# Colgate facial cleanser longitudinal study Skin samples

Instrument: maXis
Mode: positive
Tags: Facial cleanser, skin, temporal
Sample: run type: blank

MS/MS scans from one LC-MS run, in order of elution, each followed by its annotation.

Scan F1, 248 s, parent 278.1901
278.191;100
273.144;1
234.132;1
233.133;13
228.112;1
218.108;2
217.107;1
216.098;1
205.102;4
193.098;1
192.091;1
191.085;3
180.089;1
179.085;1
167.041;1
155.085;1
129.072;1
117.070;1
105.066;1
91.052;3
Composition C20H24N+; not identified further. Class: Dibenzocycloheptenes. Confidence 1.00.
Peaks: 278.191: C20H24N+ precursor; 233.133: C18H17+ (C2H7N lost); 205.102: C16H13+ (C4H11N lost); 191.085: C15H11+ (C5H13N lost); 179.085: C14H11+ (C6H13N lost); 155.085: C12H11+ (C8H13N lost); 117.070: C9H9+ (C11H15N lost)

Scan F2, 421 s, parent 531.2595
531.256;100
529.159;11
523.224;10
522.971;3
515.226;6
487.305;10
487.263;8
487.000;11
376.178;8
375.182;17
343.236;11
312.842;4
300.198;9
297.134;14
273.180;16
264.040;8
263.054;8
Best formula C33H33F3N2O as [M+H]+; not identified further.
Peaks: 531.256: C33H34F3N2O+ precursor; 515.226: C32H30F3N2O+ (CH4 lost); 375.182: C27H23N2+ (C6H11F3O lost); 273.180: C16H24F3+

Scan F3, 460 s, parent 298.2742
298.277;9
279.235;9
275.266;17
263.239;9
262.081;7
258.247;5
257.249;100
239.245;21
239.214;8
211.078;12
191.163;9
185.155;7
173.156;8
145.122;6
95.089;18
Composition C18H36NO2+; not identified further. Confidence 0.95.
Peaks: 298.277: C18H36NO2+ precursor; 257.249: C16H33O2+ (C2H3N lost); 185.155: C11H21O2+ (C7H15N lost); 145.122: C8H17O2+ (C10H19N lost)

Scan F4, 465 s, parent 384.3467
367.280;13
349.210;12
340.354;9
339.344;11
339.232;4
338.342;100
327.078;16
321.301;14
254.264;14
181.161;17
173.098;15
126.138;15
Composition C23H46NO3+; not identified further. Confidence 0.97.
Peaks: 340.354: C22H46NO+ (CO2 lost); 338.342: C22H44NO+ (CH2O2 lost)

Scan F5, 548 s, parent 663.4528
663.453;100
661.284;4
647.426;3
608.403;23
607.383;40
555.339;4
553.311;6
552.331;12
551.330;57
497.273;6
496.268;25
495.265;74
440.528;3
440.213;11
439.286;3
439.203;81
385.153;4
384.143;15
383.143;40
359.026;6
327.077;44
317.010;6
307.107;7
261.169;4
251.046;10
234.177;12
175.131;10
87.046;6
[M+H]+ of C42H63O4P. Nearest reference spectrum Tris(2,4-di-tert-butylphenyl)phosphate, c1(C(C)(C)C)cc(C(C)(C)C)ccc1OP(=O)(Oc1ccc(C(C)(C)C)cc1C(C)(C)C)Oc1ccc(C(C)(C)C)cc1C(C)(C)C; the fit is partial, so an isomer is as likely. Compound class: Organic phosphoric acids and derivatives.
Peaks: 663.453: C42H64O4P+ precursor; 551.330: C34H48O4P+ (C8H16 lost); 495.265: C30H40O4P+ (C12H24 lost); 439.203: C26H32O4P+; 383.143: C22H24O4P+

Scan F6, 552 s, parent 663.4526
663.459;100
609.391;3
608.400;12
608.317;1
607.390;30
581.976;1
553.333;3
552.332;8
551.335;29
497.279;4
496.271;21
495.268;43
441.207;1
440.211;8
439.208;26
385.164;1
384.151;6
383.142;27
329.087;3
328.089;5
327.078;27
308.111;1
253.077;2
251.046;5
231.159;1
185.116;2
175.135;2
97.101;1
[M+H]+, C42H63O4P, CC(C)(C)c1ccc(OP(=O)(Oc2ccc(C(C)(C)C)cc2C(C)(C)C)Oc2ccc(C(C)(C)C)cc2C(C)(C)C)c(C(C)(C)C)c1, Tris(2,4-di-tert-butylphenyl)phosphate [level 2]. Belongs to Organic phosphoric acids and derivatives.
Peaks: 663.459: C42H64O4P+ precursor; 607.390: C38H56O4P+ (C4H8 lost); 497.279: C30H42O4P+ (C12H22 lost); 495.268: C30H40O4P+ (C12H24 lost); 383.142: C22H24O4P+
